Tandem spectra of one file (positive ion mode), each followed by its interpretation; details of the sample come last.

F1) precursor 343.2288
109.102 / 100 C8H13+
81.070 / 97 C6H9+
107.086 / 92 C8H11+
95.086 / 86 C7H11+
93.070 / 77 C7H9+
145.101 / 72 C11H13+ (C11H18O3 lost)
119.086 / 71 C9H11+
133.101 / 71
105.070 / 70 C8H9+
137.096 / 61 C9H13O+
147.117 / 58 C11H15+ (C11H16O3 lost)
149.096 / 54 C10H13O+ (C12H18O2 lost)
131.086 / 53 C10H11+
102.055 / 52
121.102 / 51 C9H13+
343.231 / 49 precursor
157.101 / 48 C12H13+ (C10H18O3 lost)
109.065 / 46 C7H9O+
159.117 / 42 C12H15+ (C10H16O3 lost)
181.049 / 42
125.098 / 41
143.085 / 41 C11H11+
123.081 / 40
135.081 / 39 C9H11O+
325.215 / 38 C22H29O2+ (H2O lost)
97.065 / 37 C6H9O+
99.044 / 37 C5H7O2+
123.117 / 35 C9H15+
Assignment: Ion formula C22H31O3+; adduct and structure open. Estimated probability 1.00. Observed at 3.7 min.
Structure candidates, most likely first: Iloprost, CC#CCC(C)C(O)C=CC1C(O)CC2CC(=CCCCC(=O)O)CC21 as [M+H-H2O]+ (47%) | CCC1OC1CC=CCC=CCC=CCC=CC=CC1CCC(=O)O1 as [M+H]+ (3%) | something else (50%)

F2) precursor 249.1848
191.107 / 100 C12H15O2+ (C4H10 lost)
249.185 / 83 precursor
93.070 / 39 C7H9+ (C9H16O2 lost)
121.101 / 38 C9H13+ (C7H12O2 lost)
107.086 / 31 C8H11+ (C8H14O2 lost)
135.117 / 30 C10H15+ (C6H10O2 lost)
133.101 / 27
81.070 / 23 C6H9+ (C10H16O2 lost)
95.086 / 21 C7H11+ (C9H14O2 lost)
147.117 / 20 C11H15+ (C5H10O2 lost)
109.101 / 18 C8H13+ (C8H12O2 lost)
169.122 / 16 C10H17O2+ (C6H8 lost)
189.164 / 15 C14H21+ (C2H4O2 lost)
231.174 / 14 C16H23O+ (H2O lost)
105.070 / 14 C8H9+ (C8H16O2 lost)
119.086 / 14 C9H11+ (C7H14O2 lost)
233.153 / 13 C15H21O2+ (CH4 lost)
149.132 / 13 C11H17+ (C5H8O2 lost)
149.096 / 12 C10H13O+ (C6H12O lost)
145.101 / 12 C11H13+ (C5H12O2 lost)
123.081 / 12
135.081 / 11 C9H11O+ (C7H14O lost)
151.112 / 11 C10H15O+ (C6H10O lost)
175.112 / 11 C12H15O+ (C4H10O lost)
213.163 / 10 C16H21+ (2 H2O lost)
79.055 / 10 C6H7+ (C10H18O2 lost)
85.065 / 10 C5H9O+ (C11H16O lost)
109.065 / 10 C7H9O+ (C9H16O lost)
Assignment: Ion formula C16H25O2+; adduct and structure open. Estimated probability 1.00. Observed at 3.7 min.

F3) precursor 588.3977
183.138 / 100 C11H19O2+
89.060 / 97 C4H9O2+
133.086 / 58
139.112 / 42 C9H15O+
87.045 / 23 C4H7O2+
121.101 / 20 C9H13+
177.112 / 20 C8H17O4+
81.071 / 15 C6H9+
201.148 / 15 C11H21O3+
93.070 / 14 C7H9+
245.179 / 14 C16H23NO+•
184.141 / 11
553.359 / 11 C27H53O11+ (H2O + NH3 lost)
95.086 / 9 C7H11+
99.045 / 9 C5H7O2+
97.065 / 8 C6H9O+
107.086 / 8 C8H11+
125.096 / 8 C8H13O+
83.050 / 7 C5H7O+
103.039 / 7 C4H7O3+
289.201 / 7 C15H29O5+
157.125 / 6
102.068 / 6
123.081 / 6
95.050 / 6 C6H7O+
97.102 / 6 C7H13+
79.055 / 5 C6H7+
105.070 / 5 C8H9+
Assignment: Ion C27H58NO12+, likely [M+NH4]+ of C27H54O12; structure open. Estimated probability 0.97. Observed at 3.7 min.

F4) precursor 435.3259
107.086 / 100 C8H11+
149.096 / 90 C10H13O+
109.101 / 86 C8H13+
119.086 / 85 C9H11+
81.070 / 82 C6H9+
95.086 / 80 C7H11+
93.070 / 72 C7H9+
147.117 / 68 C11H15+
145.101 / 68 C11H13+
105.070 / 68 C8H9+
133.101 / 66
121.101 / 57 C9H13+
159.117 / 52 C12H15+
157.101 / 49 C12H13+
95.050 / 47 C6H7O+
435.327 / 45 precursor
109.065 / 44 C7H9O+
125.096 / 44 C8H13O+
131.086 / 41 C10H11+
83.050 / 41 C5H7O+
135.081 / 38 C9H11O+
171.117 / 36 C13H15+
91.055 / 36 C7H7+
89.060 / 36
143.086 / 34 C11H11+
123.080 / 34
199.148 / 33 C15H19+
135.117 / 32 C10H15+
Assignment: Ion formula C30H43O2+; adduct and structure open. Estimated probability 0.98. Observed at 3.8 min.

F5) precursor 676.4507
89.060 / 100 C4H9O2+
183.138 / 61 C11H19O2+
133.086 / 60
139.112 / 33 C9H15O+
87.045 / 23 C4H7O2+
121.101 / 18 C9H13+
177.112 / 16 C8H17O4+
81.071 / 12 C6H9+
93.070 / 11 C7H9+
201.152 / 11 C14H19N+•
95.086 / 9 C7H11+
245.179 / 9
184.141 / 8
79.055 / 8 C6H7+
97.065 / 7 C6H9O+
83.050 / 7 C5H7O+
103.039 / 7 C4H7O3+
117.091 / 7 C6H13O2+
289.201 / 6 C15H29O5+
95.051 / 6
102.069 / 6
80.056 / 6
81.034 / 5 C5H5O+
99.044 / 5 C5H7O2+
131.070 / 5 C6H11O3+
101.060 / 5 C5H9O2+
109.066 / 5
97.102 / 5 C7H13+
Assignment: Ion C31H66NO14+, likely [M+NH4]+ of C31H62O14; structure open. Estimated probability 0.92. Observed at 3.8 min.

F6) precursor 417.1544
167.070 / 100 C9H11O3+
181.049 / 52 C9H9O4+
191.070 / 34 C11H11O3+
173.060 / 20 C11H9O2+
417.160 / 19
99.045 / 13 C5H7O2+
107.086 / 13 C8H11+
95.086 / 12 C7H11+
81.070 / 12 C6H9+
125.096 / 12 C8H13O+
93.070 / 11 C7H9+
387.143 / 11 C21H23O7+ (CH2O lost)
168.074 / 11
227.131 / 11
83.086 / 11 C6H11+
109.101 / 10 C8H13+
105.070 / 10 C8H9+
233.084 / 10
213.115 / 10
171.117 / 10 C13H15+
123.081 / 9
135.082 / 9
109.066 / 9
133.101 / 8
149.098 / 8
121.103 / 8
95.050 / 8 C6H7O+
115.077 / 8
Assignment: Ion formula C22H25O8+; adduct and structure open. Estimated probability 0.96. Observed at 3.8 min.

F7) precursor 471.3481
119.086 / 100 C9H11+
107.086 / 97 C8H11+
147.117 / 95 C11H15+
105.070 / 92 C8H9+
81.070 / 90 C6H9+
109.065 / 88 C7H9O+
93.070 / 82 C7H9+
95.086 / 79 C7H11+
109.101 / 78 C8H13+
133.101 / 78
145.101 / 66 C11H13+
121.101 / 54 C9H13+
89.060 / 52
125.096 / 47 C8H13O+
159.117 / 47 C12H15+
157.101 / 47 C12H13+
131.086 / 45 C10H11+
143.086 / 45 C11H11+
149.096 / 43 C10H13O+
175.150 / 41
95.050 / 39 C6H7O+
91.055 / 38 C7H7+
79.055 / 33 C6H7+
83.050 / 33 C5H7O+
185.132 / 32 C14H17+
199.148 / 31 C15H19+
123.081 / 31
161.096 / 29 C11H13O+
Assignment: Ion formula C30H47O4+; adduct and structure open. Estimated probability 0.99. Observed at 3.8 min.

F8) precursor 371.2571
95.086 / 100 C7H11+
81.070 / 95 C6H9+
149.096 / 89 C10H13O+
107.086 / 74 C8H11+
109.102 / 71 C8H13+
147.117 / 66 C11H15+
119.086 / 63 C9H11+
95.050 / 63 C6H7O+
93.070 / 59 C7H9+
139.075 / 58 C8H11O2+
125.096 / 58 C8H13O+
133.101 / 50
105.070 / 49 C8H9+
99.044 / 48 C5H7O2+
83.050 / 47 C5H7O+
145.101 / 45 C11H13+
109.065 / 45 C7H9O+
83.086 / 45 C6H11+
135.081 / 42 C9H11O+
111.081 / 41 C7H11O+
121.101 / 39 C9H13+
97.065 / 34 C6H9O+
371.257 / 33 precursor
79.055 / 33 C6H7+
123.081 / 32
167.106 / 32 C10H15O2+
97.102 / 32 C7H13+
159.119 / 31
Assignment: Ion C24H35O3+, likely [M+H]+ of C24H34O3; structure open. Estimated probability 0.77. Observed at 3.8 min.

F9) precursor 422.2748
217.143 / 100 C11H21O4+
125.096 / 97 C8H13O+
245.138 / 93 C12H21O5+ (C8H19NO3 lost)
189.112 / 87 C9H17O4+
387.238 / 80 C20H35O7+ (H2O + NH3 lost)
97.102 / 58 C7H13+
227.127 / 38 C12H19O4+ (C8H21NO4 lost)
107.086 / 34 C8H11+
369.227 / 25 C20H33O6+ (2 H2O + NH3 lost)
388.241 / 25
116.071 / 22
81.070 / 22 C6H9+
139.075 / 21 C8H11O2+
83.086 / 20 C6H11+
139.050 / 19
79.055 / 17 C6H7+
143.107 / 17 C8H15O2+
218.147 / 16
246.141 / 16
93.070 / 15 C7H9+
135.080 / 14 C9H11O+
95.086 / 14 C7H11+
171.104 / 14 C12H13N+•
110.072 / 14
95.050 / 14 C6H7O+
109.065 / 14 C7H9O+
190.118 / 13
109.101 / 12 C8H13+
Assignment: Ion formula C20H40NO8+; adduct and structure open. Estimated probability 1.00. Observed at 3.9 min.

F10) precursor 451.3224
149.096 / 100 C10H13O+
107.086 / 95 C8H11+
81.070 / 73 C6H9+
93.070 / 73 C7H9+
147.117 / 73 C11H15+
119.086 / 71 C9H11+
95.086 / 70 C7H11+
109.101 / 69 C8H13+
83.050 / 67 C5H7O+
145.101 / 65 C11H13+
105.070 / 64 C8H9+
133.101 / 58
121.101 / 48 C9H13+
139.075 / 48
135.081 / 47 C9H11O+
131.086 / 42 C10H11+
159.117 / 42 C12H15+
109.065 / 42 C7H9O+
157.101 / 41 C12H13+
95.050 / 41
125.096 / 41
143.086 / 38 C11H11+
163.112 / 36 C11H15O+
171.117 / 35 C13H15+
173.133 / 35 C13H17+
135.117 / 34 C10H15+
121.065 / 33 C8H9O+
123.081 / 31
Assignment: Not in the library, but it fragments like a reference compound (CC1(C(=O)O)CCC2(C)CCC3(C)C(=C2C1)CC(=O)C1C2(C)CCC(=O)C(C)(C)C2CCC13C) offset by -18.0106 = -H2O. That gives C30H43O3+. The scaffold is a hypothesis. Observed at 3.9 min.

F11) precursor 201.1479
201.148 / 100 precursor
127.112 / 63 C8H15O+ (C3H6O2 lost)
145.122 / 29 C8H17O2+ (C3H4O lost)
109.101 / 25 C8H13+ (C3H8O3 lost)
89.060 / 22
103.076 / 9 C5H11O2+ (C6H10O lost)
128.115 / 7
81.070 / 5 C6H9+ (C5H12O3 lost)
145.102 / 5
159.117 / 5
105.070 / 4 C8H9+ (C3H12O3 lost)
143.085 / 4
131.085 / 4 C10H11+ (CH10O3 lost)
95.086 / 4 C7H11+ (C4H10O3 lost)
109.065 / 4 C7H9O+ (C4H12O2 lost)
110.105 / 4
157.101 / 3
119.086 / 3 C9H11+ (C2H10O3 lost)
185.132 / 3
146.126 / 3
107.086 / 3 C8H11+ (C3H10O3 lost)
83.086 / 3 C6H11+ (C5H10O3 lost)
Assignment: Ion formula C11H21O3+; adduct and structure open. Estimated probability 1.00. Observed at 4.0 min.

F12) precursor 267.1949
81.070 / 100 C6H9+ (C10H18O3 lost)
95.086 / 77 C7H11+ (C9H16O3 lost)
111.044 / 74 C6H7O2+ (C10H20O lost)
93.070 / 70 C7H9+ (C9H18O3 lost)
121.101 / 65 C9H13+ (C7H14O3 lost)
107.086 / 63 C8H11+ (C8H16O3 lost)
135.117 / 61 C10H15+ (C6H12O3 lost)
249.189 / 58
133.101 / 54
109.102 / 51 C8H13+ (C8H14O3 lost)
119.086 / 50 C9H11+ (C7H16O3 lost)
97.065 / 42 C6H9O+ (C10H18O2 lost)
147.117 / 42 C11H15+ (C5H12O3 lost)
123.081 / 39
105.070 / 38 C8H9+ (C8H18O3 lost)
79.055 / 35 C6H7+ (C10H20O3 lost)
249.152 / 34
145.101 / 33 C11H13+ (C5H14O3 lost)
163.112 / 32 C11H15O+ (C5H12O2 lost)
83.086 / 32 C6H11+ (C10H16O3 lost)
99.081 / 30 C6H11O+ (C10H16O2 lost)
109.065 / 29 C7H9O+ (C9H18O2 lost)
111.082 / 28
151.112 / 28 C10H15O+ (C6H12O2 lost)
85.065 / 28 C5H9O+ (C11H18O2 lost)
99.045 / 27 C5H7O2+ (C11H20O lost)
149.096 / 27 C10H13O+ (C6H14O2 lost)
123.117 / 26 C9H15+ (C7H12O3 lost)
Assignment: Ion formula C16H27O3+; adduct and structure open. Estimated probability 1.00. Observed at 4.0 min.

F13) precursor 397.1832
397.183 / 100 precursor
245.117 / 12 C15H17O3+ (C3H13NaO5 lost)
175.039 / 9 C10H7O3+
125.096 / 6 C8H13O+
189.112 / 5 C9H17O4+
227.127 / 4 C12H19O4+ (C6H11NaO4 lost)
327.086 / 4
97.102 / 4 C7H13+
107.086 / 3 C8H11+
123.044 / 3 C7H7O2+
81.070 / 3 C6H9+
246.120 / 2
109.101 / 2 C8H13+
93.070 / 2 C7H9+
95.086 / 2 C7H11+
147.044 / 2 C9H7O2+
135.081 / 2 C9H11O+
153.091 / 2 C9H13O2+
151.039 / 2 C8H7O3+
163.041 / 1
149.096 / 1 C10H13O+
269.136 / 1 C12H22NaO5+ (C6H8O3 lost)
79.056 / 1
119.087 / 1
171.104 / 1
95.051 / 1
83.086 / 1 C6H11+
121.101 / 1 C9H13+
Assignment: Ion C18H30NaO8+, likely [M+Na]+ of C18H30O8; structure open. Another ion of the same compound would help confirm this. Estimated probability 0.92. Observed at 4.0 min.

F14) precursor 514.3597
131.070 / 100 C6H11O3+
117.091 / 23 C6H13O2+
103.076 / 14 C5H11O2+
89.060 / 9 C4H9O2+
175.133 / 8 C9H19O3+
132.074 / 7
189.112 / 7 C9H17O4+
133.086 / 5
115.076 / 5 C6H11O2+
125.096 / 5 C8H13O+
107.086 / 4 C8H11+
101.060 / 4 C5H9O2+
447.347 / 4
81.070 / 4 C6H9+
Assignment: Ion C24H52NO10+, likely [M+NH4]+ of C24H48O10; structure open. Likely class: Organooxygen compounds. Estimated probability 0.92. Observed at 4.0 min.
Structure candidates for C24H48O10 [M+NH4]+, most likely first: CC(O)COC(C)COC(C)COC(C)COC(C)COC(C)COC(C)COC(C)C(=O)O (in silico) (13%) | CC(O)COC(C)COC(C)COC(C)COC(C)COC(C)COC(C)COCCC(=O)O (10%) | CC(O)COC(C)COC(C)COC(C)C(=O)OC(C)COC(C)COC(C)COC(C)CO (4%) | something else (73%)

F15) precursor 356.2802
356.279 / 100 precursor
188.092 / 27 C8H14NO4+ (C12H24 lost)
123.117 / 26 C9H15+
81.070 / 17 C6H9+
140.143 / 15 C9H18N+
95.086 / 9 C7H11+
132.029 / 9 C4H6NO4+
227.200 / 8 C14H27O2+ (C6H11NO2 lost)
142.086 / 8 C7H12NO2+
84.081 / 7 C5H10N+
170.081 / 6 C8H12NO3+ (C12H26O lost)
109.101 / 6 C8H13+
124.076 / 6 C7H10NO+
121.101 / 4 C9H13+
107.086 / 4 C8H11+
93.070 / 4 C7H9+
119.086 / 4 C9H11+
217.143 / 3 C11H21O4+ (C9H17N lost)
95.049 / 3 C6H7O+
83.086 / 3 C6H11+
109.065 / 3 C7H9O+
125.096 / 3 C8H13O+
135.080 / 3 C9H11O+
86.024 / 3 C3H4NO2+
133.101 / 3
99.044 / 3 C5H7O2+
97.065 / 3 C6H9O+
111.044 / 3 C6H7O2+
Assignment: Tentative composition C20H38NO4+. Estimated probability 0.80. Observed at 4.1 min.

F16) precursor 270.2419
270.243 / 100 precursor
95.086 / 11 C7H11+ (C9H21NO2 lost)
81.070 / 10 C6H9+ (C10H23NO2 lost)
97.102 / 8 C7H13+ (C9H19NO2 lost)
83.086 / 8 C6H11+ (C10H21NO2 lost)
217.195 / 7 C16H25+ (2 H2O + NH3 lost)
109.101 / 7 C8H13+ (C8H19NO2 lost)
135.117 / 6 C10H15+ (C6H17NO2 lost)
121.101 / 6 C9H13+ (C7H19NO2 lost)
93.070 / 6 C7H9+ (C9H23NO2 lost)
235.205 / 5 C16H27O+ (H2O + NH3 lost)
133.101 / 5
107.086 / 5 C8H11+ (C8H21NO2 lost)
111.117 / 5 C8H15+ (C8H17NO2 lost)
114.055 / 5 C5H8NO2+ (C11H24 lost)
119.086 / 4 C9H11+ (C7H21NO2 lost)
147.117 / 4 C11H15+ (C5H17NO2 lost)
161.133 / 3
137.096 / 3 C9H13O+ (C7H19NO lost)
153.127 / 3 C10H17O+ (C6H15NO lost)
226.220 / 3
105.070 / 3 C8H9+ (C8H23NO2 lost)
123.118 / 3
101.060 / 3 C5H9O2+ (C11H23N lost)
151.112 / 3
97.065 / 3 C6H9O+ (C10H23NO lost)
91.055 / 3 C7H7+ (C9H25NO2 lost)
79.055 / 2 C6H7+ (C10H25NO2 lost)
Assignment: Ion formula C16H32NO2+; adduct and structure open. Estimated probability 0.99. Observed at 4.1 min.

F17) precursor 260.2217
106.087 / 100 C4H12NO2+ (C10H18O lost)
88.076 / 61 C4H10NO+ (C10H20O2 lost)
199.169 / 30 C12H23O2+ (C2H7NO lost)
260.222 / 19 precursor
95.086 / 9 C7H11+ (C7H19NO3 lost)
81.070 / 8 C6H9+ (C8H21NO3 lost)
106.050 / 7 C3H8NO3+ (C11H22 lost)
105.070 / 6 C8H9+ (C6H21NO3 lost)
159.117 / 6
133.101 / 6
145.101 / 6
93.070 / 6 C7H9+ (C7H21NO3 lost)
147.117 / 5 C11H15+ (C3H15NO3 lost)
157.101 / 5
119.086 / 5 C9H11+ (C5H19NO3 lost)
200.173 / 5
135.081 / 5 C9H11O+ (C5H19NO2 lost)
107.086 / 5 C8H11+ (C6H19NO3 lost)
243.175 / 5
109.101 / 5 C8H13+ (C6H17NO3 lost)
131.085 / 4 C10H11+ (C4H19NO3 lost)
Assignment: Ion C14H30NO3+, likely [M+H]+ of C14H29NO3; structure open. Estimated probability 0.90. Observed at 4.2 min.
Structure candidates for C14H29NO3 [M+H]+, most likely first: N,N-bis(2-hydroxyethyl)decanamide, CCCCCCCCCC(=O)N(CCO)CCO (30%) | 2-(2-hydroxyethylamino)ethyl decanoate, CCCCCCCCCC(=O)OCCNCCO (12%) | something else (58%)

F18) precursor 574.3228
170.117 / 100 C9H16NO2+
227.128 / 60 C12H19O4+
125.096 / 44 C8H13O+
213.115 / 39 C14H15NO+•
156.102 / 38 C8H14NO2+
107.086 / 30 C8H11+
139.075 / 28 C8H11O2+
189.112 / 28 C9H17O4+
131.070 / 27 C6H11O3+
97.102 / 26 C7H13+
174.112 / 24 C8H16NO3+
83.086 / 23 C6H11+
386.217 / 22 C19H32NO7+ (C9H16O4 lost)
153.091 / 22 C9H13O2+
111.082 / 20
89.060 / 20 C4H9O2+
400.232 / 18 C20H34NO7+ (C8H14O4 lost)
135.080 / 17 C9H11O+
93.070 / 16 C7H9+
199.096 / 15 C10H15O4+
175.099 / 15 C11H13NO+•
125.060 / 14 C7H9O2+
95.086 / 14 C7H11+
414.249 / 13 C21H36NO7+ (C7H12O4 lost)
81.070 / 13 C6H9+
143.072 / 13
79.056 / 13
133.086 / 12
Assignment: Ion C28H48NO11+, likely [M+H]+ of C28H47NO11; structure open. Likely class: Glycerolipids. Estimated probability 0.90. Observed at 4.3 min.

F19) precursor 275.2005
275.200 / 100 precursor
133.101 / 39
93.070 / 39 C7H9+ (C11H18O2 lost)
173.133 / 37 C13H17+ (C5H10O2 lost)
147.117 / 36 C11H15+ (C7H12O2 lost)
95.086 / 35 C7H11+ (C11H16O2 lost)
121.101 / 34 C9H13+ (C9H14O2 lost)
119.087 / 34
145.101 / 32 C11H13+ (C7H14O2 lost)
107.086 / 31 C8H11+ (C10H16O2 lost)
105.070 / 31 C8H9+ (C10H18O2 lost)
81.070 / 30 C6H9+ (C12H18O2 lost)
159.117 / 27 C12H15+ (C6H12O2 lost)
135.119 / 26
91.055 / 23 C7H7+ (C11H20O2 lost)
109.102 / 21 C8H13+ (C10H14O2 lost)
131.087 / 20
79.055 / 18 C6H7+ (C12H20O2 lost)
161.132 / 17 C12H17+ (C6H10O2 lost)
257.190 / 17 C18H25O+ (H2O lost)
171.117 / 15 C13H15+ (C5H12O2 lost)
157.101 / 14 C12H13+ (C6H14O2 lost)
149.133 / 14 C11H17+ (C7H10O2 lost)
83.087 / 13
149.096 / 13 C10H13O+ (C8H14O lost)
163.112 / 13 C11H15O+ (C7H12O lost)
135.080 / 12 C9H11O+ (C9H16O lost)
137.096 / 10 C9H13O+ (C9H14O lost)
Assignment: Ion formula C18H27O2+; adduct and structure open. Estimated probability 1.00. Observed at 4.3 min.

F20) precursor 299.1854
111.044 / 100 C6H7O2+ (C10H20O3 lost)
226.216 / 91
101.060 / 87 C5H9O2+ (C11H18O3 lost)
129.055 / 58 C6H9O3+ (C10H18O2 lost)
153.127 / 45 C10H17O+ (C6H10O4 lost)
135.117 / 42 C10H15+ (C6H12O5 lost)
147.065 / 26 C6H11O4+ (C10H16O lost)
83.050 / 23 C5H7O+
107.086 / 17 C8H11+ (C8H16O5 lost)
95.086 / 17 C7H11+
97.065 / 15 C6H9O+
81.070 / 15 C6H9+
284.222 / 14
93.070 / 14 C7H9+
109.101 / 13 C8H13+ (C8H14O5 lost)
171.138 / 10 C10H19O2+ (C6H8O3 lost)
83.086 / 9 C6H11+
243.196 / 7 C14H27O3+ (C2O2 lost)
112.048 / 7
154.131 / 7
111.081 / 6 C7H11O+ (C9H16O4 lost)
102.063 / 6
79.055 / 6 C6H7+
281.174 / 6 C16H25O4+ (H2O lost)
121.102 / 6 C9H13+ (C7H14O5 lost)
136.120 / 6
133.101 / 5
111.117 / 5 C8H15+ (C8H12O5 lost)
Assignment: Ion formula C16H27O5+; adduct and structure open. Estimated probability 1.00. Observed at 4.3 min.

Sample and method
Sample origin: Homo sapiens
Mass spectrometer: Q Exactive
Study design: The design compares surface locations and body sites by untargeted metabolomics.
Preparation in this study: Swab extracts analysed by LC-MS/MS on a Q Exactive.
Material: skin swab
Project: MS Human habitat Group 3
Keywords: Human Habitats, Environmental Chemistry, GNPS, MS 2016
